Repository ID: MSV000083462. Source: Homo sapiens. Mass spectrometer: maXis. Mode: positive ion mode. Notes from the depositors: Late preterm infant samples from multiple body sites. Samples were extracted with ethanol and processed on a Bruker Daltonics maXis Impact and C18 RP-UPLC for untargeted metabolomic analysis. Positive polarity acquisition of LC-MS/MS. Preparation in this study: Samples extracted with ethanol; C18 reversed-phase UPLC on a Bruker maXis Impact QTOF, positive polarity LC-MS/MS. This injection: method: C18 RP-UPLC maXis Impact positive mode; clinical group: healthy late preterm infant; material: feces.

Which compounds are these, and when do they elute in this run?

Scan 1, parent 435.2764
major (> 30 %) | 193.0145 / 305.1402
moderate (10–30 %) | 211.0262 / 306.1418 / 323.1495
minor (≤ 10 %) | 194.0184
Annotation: Ion C25H39O6+, likely [M+H]+ of C25H38O6; structure open. RT = 8.6 min.
Peak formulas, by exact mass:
- 323.1495 = C17H23O6+
- 305.1402 = C17H21O5+
- 193.0145 = C9H5O5+
Ranked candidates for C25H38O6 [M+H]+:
- 2,5-bis(2-ethylhexoxycarbonyl)benzoic acid, CCCCC(CC)COC(=O)c1ccc(C(=O)OCC(CC)CCCC)c(C(=O)O)c1 10%
- 2,4-Di-(2-ethylhexyl) trimellitate, CCCCC(CC)COC(=O)c1ccc(C(=O)O)c(C(=O)OCC(CC)CCCC)c1 6%
- 3,4-bis(2-ethylhexoxycarbonyl)benzoic acid, CCCCC(CC)COC(=O)c1ccc(C(=O)O)cc1C(=O)OCC(CC)CCCC 6%
- 2,5-bis(octoxycarbonyl)benzoic acid, CCCCCCCCOC(=O)c1ccc(C(=O)OCCCCCCCC)c(C(=O)O)c1 4%
- not listed 74%

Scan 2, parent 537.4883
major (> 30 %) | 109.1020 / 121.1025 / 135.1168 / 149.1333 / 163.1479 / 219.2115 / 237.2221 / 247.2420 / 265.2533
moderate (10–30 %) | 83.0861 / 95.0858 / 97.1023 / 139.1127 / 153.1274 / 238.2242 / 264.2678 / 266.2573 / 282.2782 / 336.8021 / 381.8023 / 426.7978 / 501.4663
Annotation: Composition C34H65O4+; not identified further. Class: Fatty Acyls. RT = 11.2 min.
Peak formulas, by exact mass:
- 501.4663 = C34H61O2+
- 265.2533 = C18H33O+
- 247.2420 = C18H31+
- 237.2221 = C16H29O+
- 219.2115 = C16H27+
- 163.1479 = C12H19+
- 153.1274 = C10H17O+
- 149.1333 = C11H17+
- 139.1127 = C9H15O+
- 135.1168 = C10H15+
- 121.1025 = C9H13+
- 109.1020 = C8H13+
- 97.1023 = C7H13+
- 95.0858 = C7H11+
- 83.0861 = C6H11+

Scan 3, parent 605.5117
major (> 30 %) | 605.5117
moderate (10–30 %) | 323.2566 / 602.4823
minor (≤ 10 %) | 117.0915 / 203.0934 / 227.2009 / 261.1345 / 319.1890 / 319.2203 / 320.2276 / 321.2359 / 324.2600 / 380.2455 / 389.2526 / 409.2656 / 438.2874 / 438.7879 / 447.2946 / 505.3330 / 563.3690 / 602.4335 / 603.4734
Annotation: Ion C36H70NaO5+, likely [M+Na]+ of C36H70O5; structure open. This ion alone may not settle the call. RT = 10.6 min.
Peak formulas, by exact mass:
- 605.5117 = C36H70NaO5+ (precursor)
- 323.2566 = C18H36NaO3+
- 227.2009 = C14H27O2+
- 203.0934 = C9H15O5+
- 117.0915 = C6H13O2+

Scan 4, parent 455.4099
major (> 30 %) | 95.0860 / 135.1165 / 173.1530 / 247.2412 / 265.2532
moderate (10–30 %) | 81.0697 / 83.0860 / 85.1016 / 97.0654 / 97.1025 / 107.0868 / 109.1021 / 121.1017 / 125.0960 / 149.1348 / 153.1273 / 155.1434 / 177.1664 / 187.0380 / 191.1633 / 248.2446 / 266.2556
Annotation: Ion C28H55O4+, likely [M+H]+ of C28H54O4; structure open. RT = 10.1 min.
Peak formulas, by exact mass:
- 265.2532 = C18H33O+
- 155.1434 = C10H19O+
- 153.1273 = C10H17O+
- 135.1165 = C10H15+
- 125.0960 = C8H13O+
- 121.1017 = C9H13+
- 109.1021 = C8H13+
- 107.0868 = C8H11+
- 97.0654 = C6H9O+
- 95.0860 = C7H11+
- 85.1016 = C6H13+
- 83.0860 = C6H11+
- 81.0697 = C6H9+

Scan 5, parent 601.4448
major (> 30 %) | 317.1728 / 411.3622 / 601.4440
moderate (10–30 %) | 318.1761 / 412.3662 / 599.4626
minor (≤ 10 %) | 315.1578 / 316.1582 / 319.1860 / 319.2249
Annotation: Formula only (level 4): C31H58F2N6OS, [M+H]+. RT = 10.2 min

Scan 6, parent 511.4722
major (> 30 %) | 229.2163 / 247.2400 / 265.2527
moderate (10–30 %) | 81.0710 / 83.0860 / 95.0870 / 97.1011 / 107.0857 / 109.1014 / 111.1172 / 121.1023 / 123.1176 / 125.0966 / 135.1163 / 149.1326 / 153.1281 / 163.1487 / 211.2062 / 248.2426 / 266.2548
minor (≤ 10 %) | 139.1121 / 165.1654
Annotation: Composition C32H63O4+; not identified further. RT = 11.2 min.
Peak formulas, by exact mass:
- 265.2527 = C18H33O+
- 229.2163 = C14H29O2+
- 211.2062 = C14H27O+
- 165.1654 = C12H21+
- 163.1487 = C12H19+
- 153.1281 = C10H17O+
- 149.1326 = C11H17+
- 139.1121 = C9H15O+
- 125.0966 = C8H13O+
- 123.1176 = C9H15+
- 121.1023 = C9H13+
- 111.1172 = C8H15+
- 109.1014 = C8H13+
- 107.0857 = C8H11+
- 97.1011 = C7H13+
- 83.0860 = C6H11+
- 81.0710 = C6H9+

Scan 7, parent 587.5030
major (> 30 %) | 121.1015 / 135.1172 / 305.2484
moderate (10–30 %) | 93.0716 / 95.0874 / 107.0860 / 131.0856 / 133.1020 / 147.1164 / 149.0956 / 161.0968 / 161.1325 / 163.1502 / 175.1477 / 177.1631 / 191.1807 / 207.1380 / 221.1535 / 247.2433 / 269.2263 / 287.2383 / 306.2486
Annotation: Composition C38H67O4+; not identified further. RT = 11.0 min.
Peak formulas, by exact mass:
- 305.2484 = C20H33O2+
- 287.2383 = C20H31O+
- 269.2263 = C20H29+
- 247.2433 = C18H31+
- 221.1535 = C14H21O2+
- 207.1380 = C13H19O2+
- 191.1807 = C14H23+
- 175.1477 = C13H19+
- 161.1325 = C12H17+
- 161.0968 = C11H13O+
- 147.1164 = C11H15+
- 135.1172 = C10H15+
- 133.1020 = C10H13+
- 131.0856 = C10H11+
- 121.1015 = C9H13+
- 107.0860 = C8H11+

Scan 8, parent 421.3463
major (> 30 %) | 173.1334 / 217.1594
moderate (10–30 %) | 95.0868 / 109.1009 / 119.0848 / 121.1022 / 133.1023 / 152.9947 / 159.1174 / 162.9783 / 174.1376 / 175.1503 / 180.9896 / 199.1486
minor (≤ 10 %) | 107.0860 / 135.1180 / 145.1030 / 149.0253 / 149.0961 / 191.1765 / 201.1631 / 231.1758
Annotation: Composition C30H45O+; not identified further. Class: Prenol lipids. RT = 9.6 min.
Peak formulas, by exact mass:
- 231.1758 = C16H23O+
- 217.1594 = C15H21O+
- 199.1486 = C15H19+
- 173.1334 = C13H17+
- 159.1174 = C12H15+
- 149.0961 = C10H13O+
- 135.1180 = C10H15+
- 133.1023 = C10H13+
- 121.1022 = C9H13+
- 109.1009 = C8H13+
- 107.0860 = C8H11+
- 95.0868 = C7H11+
